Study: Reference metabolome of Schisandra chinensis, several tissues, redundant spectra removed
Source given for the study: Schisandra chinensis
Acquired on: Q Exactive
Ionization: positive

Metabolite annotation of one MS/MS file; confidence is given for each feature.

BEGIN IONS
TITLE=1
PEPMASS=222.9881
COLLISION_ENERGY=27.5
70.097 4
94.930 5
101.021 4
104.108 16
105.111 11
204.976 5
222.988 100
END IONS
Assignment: No annotation.

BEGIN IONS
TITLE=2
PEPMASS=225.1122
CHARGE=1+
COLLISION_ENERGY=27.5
71.050 25 C4H7O+
79.055 19 C6H7+
81.071 58 C6H9+
91.055 32 C7H7+
93.070 44 C7H9+
97.029 20 C5H5O2+
99.045 58 C5H7O2+
105.070 77 C8H9+
107.086 40 C8H11+
119.086 22 C9H11+
133.101 100 C10H13+ (loss of C2H4O4)
161.096 75 C11H13O+ (loss of CH2O2 + H2O)
179.107 29 C11H15O2+ (loss of CH2O2)
189.091 26 C12H13O2+ (loss of 2 H2O)
END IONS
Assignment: C12H17O4+; most likely C12H16O4 as [M+H]+. No structure assigned.

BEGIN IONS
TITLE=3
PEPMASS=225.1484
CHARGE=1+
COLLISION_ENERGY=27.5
67.055 7 C5H7+
81.071 6 C6H9+
83.050 20 C5H7O+
95.086 12 C7H11+
99.081 9 C6H11O+
107.086 9 C8H11+
109.065 27 C7H9O+
111.044 13 C6H7O2+
119.086 7 C9H11+
121.101 9 C9H13+
123.081 100 C8H11O+
149.096 8 C10H13O+ (loss of C3H8O2)
207.138 8 C13H19O2+ (loss of H2O)
225.148 7 C13H21O3+ precursor
END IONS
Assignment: C13H21O3+; most likely C13H20O3 as [M+H]+. No structure assigned.

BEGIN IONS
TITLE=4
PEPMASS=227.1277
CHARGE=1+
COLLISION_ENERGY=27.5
55.019 36 C3H3O+
67.055 19 C5H7+
69.071 30 C5H9+
71.050 23 C4H7O+
85.065 20 C5H9O+
93.070 22 C7H9+
95.086 31 C7H11+
97.065 26 C6H9O+
99.045 48 C5H7O2+
105.070 22 C8H9+
107.086 50 C8H11+
121.101 41 C9H13+
123.081 23 C8H11O+
169.086 100 C9H13O3+ (loss of C3H6O)
END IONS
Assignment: C12H19O4+; most likely C12H18O4 as [M+H]+. No structure assigned.

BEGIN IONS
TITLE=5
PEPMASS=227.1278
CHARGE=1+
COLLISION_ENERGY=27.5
67.055 17 C5H7+
79.055 20 C6H7+
93.070 51 C7H9+
99.045 25 C5H7O2+
105.070 49 C8H9+
107.086 88 C8H11+
119.086 19 C9H11+
121.101 63 C9H13+
135.117 22 C10H15+ (loss of C2H4O4)
145.101 33 C11H13+ (loss of CH6O4)
163.112 100 C11H15O+ (loss of CH2O2 + H2O)
181.122 30 C11H17O2+ (loss of CH2O2)
191.107 43 C12H15O2+ (loss of 2 H2O)
212.047 25
END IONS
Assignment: C12H19O4+; most likely C12H18O4 as [M+H]+. No structure assigned.

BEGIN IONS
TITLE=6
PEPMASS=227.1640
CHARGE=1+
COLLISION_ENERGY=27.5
69.071 45 C5H9+
81.071 59 C6H9+
93.070 65 C7H9+
95.086 54 C7H11+
107.086 74 C8H11+
109.102 52 C8H13+
121.101 100 C9H13+
123.117 45 C9H15+
133.101 48 C10H13+ (loss of C3H10O3)
149.096 98 C10H13O+ (loss of C3H10O2)
149.132 38 C11H17+ (loss of C2H6O3)
167.107 54 C10H15O2+ (loss of C3H8O)
191.143 54 C13H19O+ (loss of 2 H2O)
209.153 71 C13H21O2+ (loss of H2O)
END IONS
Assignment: C13H23O3+; most likely C13H22O3 as [M+H]+. No structure assigned.

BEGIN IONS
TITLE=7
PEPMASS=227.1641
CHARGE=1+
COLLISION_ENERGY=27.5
59.050 6 C3H7O+
71.050 70 C4H7O+
81.071 22 C6H9+
83.050 7 C5H7O+
85.065 9 C5H9O+
95.086 7 C7H11+
107.086 9 C8H11+
113.096 24 C7H13O+
121.102 12 C9H13+
123.117 22 C9H15+
125.096 74 C8H13O+
139.112 18 C9H15O+ (loss of C4H8O2)
153.091 12 C9H13O2+ (loss of C4H10O)
209.154 100 C13H21O2+ (loss of H2O)
END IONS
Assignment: C13H23O3+; most likely C13H22O3 as [M+H]+. No structure assigned.

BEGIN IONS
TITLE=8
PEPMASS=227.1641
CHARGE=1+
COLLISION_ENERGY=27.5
55.055 26 C4H7+
69.034 37 C4H5O+
83.050 35 C5H7O+
93.070 24 C7H9+
95.050 41 C6H7O+
99.081 20 C6H11O+
107.086 36 C8H11+
121.101 26 C9H13+
125.096 100 C8H13O+
149.096 31 C10H13O+ (loss of C3H10O2)
153.091 37 C9H13O2+ (loss of C4H10O)
181.050 29
209.154 62 C13H21O2+ (loss of H2O)
227.163 31 C13H23O3+ precursor
END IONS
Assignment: Composition C13H23O3+; not identified further.

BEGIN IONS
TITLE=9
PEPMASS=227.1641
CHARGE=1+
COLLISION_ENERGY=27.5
59.050 6 C3H7O+
71.050 70 C4H7O+
81.071 22 C6H9+
83.050 7 C5H7O+
85.065 9 C5H9O+
95.086 7 C7H11+
107.086 9 C8H11+
113.096 24 C7H13O+
121.102 12 C9H13+
123.117 22 C9H15+
125.096 74 C8H13O+
139.112 18 C9H15O+ (loss of C4H8O2)
153.091 12 C9H13O2+ (loss of C4H10O)
209.154 100 C13H21O2+ (loss of H2O)
END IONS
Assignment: C13H23O3+; most likely C13H22O3 as [M+H]+. No structure assigned.

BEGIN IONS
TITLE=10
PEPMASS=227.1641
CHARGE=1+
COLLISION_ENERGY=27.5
71.050 32 C4H7O+
81.071 30 C6H9+
93.070 34 C7H9+
95.050 100 C6H7O+
95.086 26 C7H11+
97.065 28 C6H9O+
99.045 26 C5H7O2+
99.081 43 C6H11O+
107.086 54 C8H11+
109.101 26 C8H13+
121.101 39 C9H13+
133.101 51 C10H13+ (loss of C3H10O3)
153.091 28 C9H13O2+ (loss of C4H10O)
227.164 37 C13H23O3+ precursor
END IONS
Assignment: C13H23O3+; most likely C13H22O3 as [M+H]+. No structure assigned.

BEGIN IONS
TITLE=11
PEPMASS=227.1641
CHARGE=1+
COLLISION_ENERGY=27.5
55.055 100 C4H7+
69.034 50 C4H5O+
69.071 94 C5H9+
83.050 84 C5H7O+
85.065 12 C5H9O+
99.081 21 C6H11O+
125.096 87 C8H13O+
127.076 22 C7H11O2+
139.112 75 C9H15O+ (loss of C4H8O2)
165.128 10 C11H17O+ (loss of C2H6O2)
167.107 19 C10H15O2+ (loss of C3H8O)
183.138 54 C11H19O2+ (loss of C2H4O)
209.154 31 C13H21O2+ (loss of H2O)
227.164 57 C13H23O3+ precursor
END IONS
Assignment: C13H23O3+; most likely C13H22O3 as [M+H]+. No structure assigned.

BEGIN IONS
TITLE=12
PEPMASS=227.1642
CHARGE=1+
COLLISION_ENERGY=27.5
71.050 28 C4H7O+
81.071 20 C6H9+
93.070 26 C7H9+
95.050 100 C6H7O+
97.065 21 C6H9O+
99.081 32 C6H11O+
107.086 29 C8H11+
109.065 17 C7H9O+
121.102 27 C9H13+
133.101 37 C10H13+ (loss of C3H10O3)
153.091 29 C9H13O2+ (loss of C4H10O)
171.102 19 C9H15O3+ (loss of C4H8)
181.050 16
227.164 62 C13H23O3+ precursor
END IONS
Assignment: C13H23O3+; most likely C13H22O3 as [M+H]+. No structure assigned.
